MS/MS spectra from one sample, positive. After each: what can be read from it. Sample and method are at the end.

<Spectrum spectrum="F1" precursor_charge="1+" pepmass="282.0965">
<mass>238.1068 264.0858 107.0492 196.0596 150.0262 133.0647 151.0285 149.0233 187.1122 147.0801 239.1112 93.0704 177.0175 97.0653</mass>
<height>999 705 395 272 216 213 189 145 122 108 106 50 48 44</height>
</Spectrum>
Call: Ion C13H16NO6+, likely [M+H]+ of C13H15NO6; structure open. Retention time: 495 s.
Fragment ions: 264.0858 C13H14NO5+; 238.1068 C12H16NO4+; 196.0596 C9H10NO4+; 177.0175 C9H5O4+; 149.0233 C8H5O3+; 147.0801 C10H11O+; 133.0647 C9H9O+; 107.0492 C7H7O+; 97.0653 C6H9O+; 93.0704 C7H9+

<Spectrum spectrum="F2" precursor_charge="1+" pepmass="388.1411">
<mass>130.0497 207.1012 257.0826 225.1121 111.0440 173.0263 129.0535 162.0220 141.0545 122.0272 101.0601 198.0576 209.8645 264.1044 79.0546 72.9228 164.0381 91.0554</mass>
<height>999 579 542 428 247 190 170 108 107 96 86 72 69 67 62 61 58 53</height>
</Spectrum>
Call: Ion C17H26NO7S+, likely [M+H]+ of C17H25NO7S; structure open. Likely class: Carboxylic acids and derivatives. Retention time: 510 s.
Fragment ions: 264.1044 C14H18NO2S+; 257.0826 C12H17O4S+; 225.1121 C12H17O4+; 207.1012 C12H15O3+; 198.0576 C9H12NO2S+; 173.0263 C7H9O3S+; 164.0381 C5H10NO3S+; 162.0220 C5H8NO3S+; 141.0545 C7H9O3+; 130.0497 C5H8NO3+; 129.0535 C6H9O3+; 122.0272 C3H8NO2S+; 111.0440 C6H7O2+; 101.0601 C5H9O2+; 79.0546 C6H7+

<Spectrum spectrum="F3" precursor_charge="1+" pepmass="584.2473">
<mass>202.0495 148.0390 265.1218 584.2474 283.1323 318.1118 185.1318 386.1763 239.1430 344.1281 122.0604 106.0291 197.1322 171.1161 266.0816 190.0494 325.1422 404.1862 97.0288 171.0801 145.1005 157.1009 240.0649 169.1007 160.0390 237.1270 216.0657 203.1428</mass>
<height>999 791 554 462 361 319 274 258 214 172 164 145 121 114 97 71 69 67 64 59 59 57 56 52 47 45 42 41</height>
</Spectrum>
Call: Putatively Pyripyropene A (C31H37NO10, [M+H]+): CC(=O)OCC1(C)C(OC(C)=O)CCC2(C)C1CC(OC(C)=O)C1(C)Oc3cc(-c4cccnc4)oc(=O)c3C(O)C21. (Lipids and lipid-like molecules / Steroids and steroid derivatives). Retention time: 517 s.
Fragment ions: 584.2474 C31H38NO10+ precursor; 404.1862 C25H26NO4+; 386.1763 C25H24NO3+; 344.1281 C22H18NO3+; 325.1422 C20H21O4+; 318.1118 C20H16NO3+; 283.1323 C18H19O3+; 266.0816 C16H12NO3+; 265.1218 C18H17O2+; 240.0649 C14H10NO3+; 239.1430 C17H19O+; 237.1270 C17H17O+; 216.0657 C12H10NO3+; 203.1428 C14H19O+; 202.0495 C11H8NO3+; 197.1322 C15H17+; 190.0494 C10H8NO3+; 185.1318 C14H17+; 171.1161 C13H15+; 171.0801 C12H11O+; 169.1007 C13H13+; 160.0390 C9H6NO2+; 157.1009 C12H13+; 148.0390 C8H6NO2+; 145.1005 C11H13+; 122.0604 C7H8NO+; 106.0291 C6H4NO+

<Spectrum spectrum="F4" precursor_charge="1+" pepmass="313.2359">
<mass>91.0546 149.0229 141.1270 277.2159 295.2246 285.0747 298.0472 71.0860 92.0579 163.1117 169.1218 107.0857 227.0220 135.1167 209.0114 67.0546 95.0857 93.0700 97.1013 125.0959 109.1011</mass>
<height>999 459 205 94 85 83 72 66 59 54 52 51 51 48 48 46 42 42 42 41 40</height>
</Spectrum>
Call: Ion formula C18H33O4+; adduct and structure open. Retention time: 521 s.
Fragment ions: 295.2246 C18H31O3+; 277.2159 C18H29O2+; 169.1218 C10H17O2+; 163.1117 C11H15O+; 141.1270 C9H17O+; 135.1167 C10H15+; 125.0959 C8H13O+; 109.1011 C8H13+; 107.0857 C8H11+; 97.1013 C7H13+; 95.0857 C7H11+; 93.0700 C7H9+; 91.0546 C7H7+; 71.0860 C5H11+; 67.0546 C5H7+

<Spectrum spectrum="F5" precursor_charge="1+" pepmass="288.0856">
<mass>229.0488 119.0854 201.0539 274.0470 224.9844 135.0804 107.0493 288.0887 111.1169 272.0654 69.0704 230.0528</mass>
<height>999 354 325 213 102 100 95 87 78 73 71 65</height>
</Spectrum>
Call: Ion C15H14NO5+, likely [M+NH4]+ of C15H10O5; structure open. Retention time: 522 s.
Fragment ions: 288.0887 C15H14NO5+ precursor; 229.0488 C13H9O4+; 201.0539 C12H9O3+; 135.0804 C9H11O+; 119.0854 C9H11+; 107.0493 C7H7O+; 69.0704 C5H9+

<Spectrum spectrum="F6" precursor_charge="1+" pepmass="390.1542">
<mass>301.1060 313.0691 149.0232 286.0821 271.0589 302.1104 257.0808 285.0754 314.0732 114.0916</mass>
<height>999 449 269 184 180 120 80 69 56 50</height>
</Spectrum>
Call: Ion formula C20H24NO7+; adduct and structure open. Retention time: 522 s.
Fragment ions: 313.0691 C17H13O6+; 301.1060 C17H17O5+; 286.0821 C16H14O5+•; 285.0754 C16H13O5+; 271.0589 C15H11O5+; 257.0808 C15H13O4+; 149.0232 C8H5O3+

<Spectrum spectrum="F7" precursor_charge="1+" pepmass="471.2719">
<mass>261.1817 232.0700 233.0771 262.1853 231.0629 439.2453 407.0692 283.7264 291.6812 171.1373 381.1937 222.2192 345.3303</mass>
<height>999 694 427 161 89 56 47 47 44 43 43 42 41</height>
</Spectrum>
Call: Ion C26H40NaO6+, likely [M+Na]+ of C26H40O6; structure open. Likely class: Prenol lipids. Retention time: 527 s.
Fragment ions: 439.2453 C25H36NaO5+; 261.1817 C15H26NaO2+; 233.0771 C11H14NaO4+; 232.0700 C11H13NaO4+•; 231.0629 C11H12NaO4+; 171.1373 C10H19O2+
Possible structures for C26H40O6 [M+Na]+ (probability): COC(=O)C1=C(C)C(C)(CC=C(C)CCC=C(C)CCC(O)C(C)(C)O)C(O)=C(C)C1=O 0.30; COC(=O)C1=C(C)C(C)(CC=C(C)CCC2C(C)(O)CCC(O)C2(C)C)C(=O)C(C)=C1O 0.13; COc1cc(C=CCO)cc(OC)c1OCC=C(C)CCC=C(C)CCC(O)C(C)(C)O (in silico) 0.06; something else 0.51

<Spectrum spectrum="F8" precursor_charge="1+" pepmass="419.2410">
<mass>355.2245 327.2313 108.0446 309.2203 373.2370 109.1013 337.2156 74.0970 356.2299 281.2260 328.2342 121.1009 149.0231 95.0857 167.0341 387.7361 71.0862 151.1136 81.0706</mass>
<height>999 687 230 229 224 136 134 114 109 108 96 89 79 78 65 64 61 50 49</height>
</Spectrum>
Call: Ion C24H35O6+, likely [M+H]+ of C24H34O6; structure open. Likely class: Prenol lipids. Retention time: 537 s.
Fragment ions: 373.2370 C23H33O4+; 355.2245 C23H31O3+; 337.2156 C23H29O2+; 327.2313 C22H31O2+; 309.2203 C22H29O+; 281.2260 C21H29+; 167.0341 C8H7O4+; 149.0231 C8H5O3+; 121.1009 C9H13+; 109.1013 C8H13+; 95.0857 C7H11+; 81.0706 C6H9+; 71.0862 C5H11+
Possible structures for C24H34O6 [M+H]+ (probability): CC(C)C1=CC23CCC4C(C)(C(=O)O)CCCC4(C)C2CC1C(C(=O)O)C3C(=O)O 0.45; CC(C)C1=CC23CCC4C(C)(C(=O)O)CCCC4(C)C2CC1C(OC=O)C3C(=O)O 0.11; O=C(O)C1(CCCCCc2cc(O)c(O)cc2CCCCCC2(C(=O)O)CC2)CC1 0.04; something else 0.40

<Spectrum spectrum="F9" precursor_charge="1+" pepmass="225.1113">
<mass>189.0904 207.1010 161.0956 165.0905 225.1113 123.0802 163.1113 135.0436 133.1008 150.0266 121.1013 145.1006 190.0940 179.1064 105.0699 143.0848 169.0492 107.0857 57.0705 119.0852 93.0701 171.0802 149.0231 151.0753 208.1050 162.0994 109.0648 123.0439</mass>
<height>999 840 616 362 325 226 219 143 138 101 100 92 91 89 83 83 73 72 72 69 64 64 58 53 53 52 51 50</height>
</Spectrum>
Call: Level 3: related to the [M+H]+ ion of Loliolide, CC1(C)CC(O)CC2(C)OC(=O)C=C12, with +CO (+27.9949 Da). (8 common, 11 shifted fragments) Likely C12H16O4, observed as [M+H]+. The link is tentative. Retention time: 559 s.
Fragment ions: 225.1113 C12H17O4+ precursor; 207.1010 C12H15O3+; 189.0904 C12H13O2+; 179.1064 C11H15O2+; 171.0802 C12H11O+; 165.0905 C10H13O2+; 163.1113 C11H15O+; 161.0956 C11H13O+; 151.0753 C9H11O2+; 143.0848 C11H11+; 133.1008 C10H13+; 123.0802 C8H11O+; 123.0439 C7H7O2+; 119.0852 C9H11+; 109.0648 C7H9O+; 107.0857 C8H11+; 105.0699 C8H9+; 93.0701 C7H9+

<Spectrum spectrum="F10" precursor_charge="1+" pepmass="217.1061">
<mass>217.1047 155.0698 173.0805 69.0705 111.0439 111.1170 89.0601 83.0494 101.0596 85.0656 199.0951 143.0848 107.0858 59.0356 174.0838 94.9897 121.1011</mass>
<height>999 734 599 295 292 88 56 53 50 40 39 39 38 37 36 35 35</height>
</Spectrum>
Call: Unknown. Retention time: 622 s.

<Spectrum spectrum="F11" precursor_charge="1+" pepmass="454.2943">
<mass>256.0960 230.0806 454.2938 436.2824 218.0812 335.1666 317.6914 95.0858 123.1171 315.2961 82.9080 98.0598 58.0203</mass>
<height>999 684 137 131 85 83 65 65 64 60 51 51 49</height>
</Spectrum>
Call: Ion C28H40NO4+, likely [M+H]+ of C28H39NO4; structure open. Likely class: Prenol lipids. Retention time: 638 s.
Fragment ions: 454.2938 C28H40NO4+ precursor; 436.2824 C28H38NO3+; 256.0960 C15H14NO3+; 230.0806 C13H12NO3+; 218.0812 C12H12NO3+; 123.1171 C9H15+; 98.0598 C5H8NO+; 95.0858 C7H11+
Possible structures (probability): sambutoxin, CCC(C)CC(C)C=C(C)C1OC(c2c(O)c(-c3ccc(O)cc3)cn(C)c2=O)CCC1C as [M+H]+ 0.48; 4,6'-anhydrooxysporidinone, CCC(C)CC(C)C=C(C)C1OC(c2c3c(cn(C)c2=O)C2(O)CCC(=O)CC2O3)CCC1C as [M+H-H2O]+ 0.05; something else 0.47

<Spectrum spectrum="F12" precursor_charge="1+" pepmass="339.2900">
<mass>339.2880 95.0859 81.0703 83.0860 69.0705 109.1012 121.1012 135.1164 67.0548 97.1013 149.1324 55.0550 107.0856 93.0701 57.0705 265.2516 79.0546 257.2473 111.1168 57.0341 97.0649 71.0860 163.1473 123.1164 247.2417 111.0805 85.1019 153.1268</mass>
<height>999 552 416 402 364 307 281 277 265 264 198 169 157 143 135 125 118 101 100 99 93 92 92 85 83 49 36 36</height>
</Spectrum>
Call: Ion C21H39O3+, likely [M+H-H2O]+ of C21H40O4; structure open. Likely class: Glycerolipids. Retention time: 675 s.
Fragment ions: 339.2880 C21H39O3+ precursor; 265.2516 C18H33O+; 257.2473 C16H33O2+; 247.2417 C18H31+; 163.1473 C12H19+; 153.1268 C10H17O+; 149.1324 C11H17+; 135.1164 C10H15+; 123.1164 C9H15+; 121.1012 C9H13+; 111.1168 C8H15+; 111.0805 C7H11O+; 109.1012 C8H13+; 107.0856 C8H11+; 97.1013 C7H13+; 97.0649 C6H9O+; 95.0859 C7H11+; 93.0701 C7H9+; 85.1019 C6H13+; 83.0860 C6H11+; 81.0703 C6H9+; 79.0546 C6H7+; 71.0860 C5H11+; 69.0705 C5H9+; 67.0548 C5H7+; 57.0705 C4H9+; 57.0341 C3H5O+; 55.0550 C4H7+

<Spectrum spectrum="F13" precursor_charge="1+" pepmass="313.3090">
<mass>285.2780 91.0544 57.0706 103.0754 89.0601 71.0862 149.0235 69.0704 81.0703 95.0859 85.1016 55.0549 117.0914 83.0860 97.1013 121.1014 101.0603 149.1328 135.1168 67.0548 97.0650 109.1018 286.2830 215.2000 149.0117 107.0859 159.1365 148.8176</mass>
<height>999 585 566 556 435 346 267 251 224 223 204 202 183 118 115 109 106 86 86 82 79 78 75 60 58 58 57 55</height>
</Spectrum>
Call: Ion formula C20H41O2+; adduct and structure open. Likely class: Fatty Acyls. Retention time: 740 s.
Fragment ions: 285.2780 C18H37O2+; 215.2000 C13H27O2+; 149.1328 C11H17+; 135.1168 C10H15+; 121.1014 C9H13+; 117.0914 C6H13O2+; 109.1018 C8H13+; 107.0859 C8H11+; 103.0754 C5H11O2+; 101.0603 C5H9O2+; 97.1013 C7H13+; 97.0650 C6H9O+; 95.0859 C7H11+; 85.1016 C6H13+; 83.0860 C6H11+; 81.0703 C6H9+; 71.0862 C5H11+; 69.0704 C5H9+; 67.0548 C5H7+; 57.0706 C4H9+; 55.0549 C4H7+

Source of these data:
The study covers: Bacteria, Fungi
MS platform: Q Exactive Plus
Preparation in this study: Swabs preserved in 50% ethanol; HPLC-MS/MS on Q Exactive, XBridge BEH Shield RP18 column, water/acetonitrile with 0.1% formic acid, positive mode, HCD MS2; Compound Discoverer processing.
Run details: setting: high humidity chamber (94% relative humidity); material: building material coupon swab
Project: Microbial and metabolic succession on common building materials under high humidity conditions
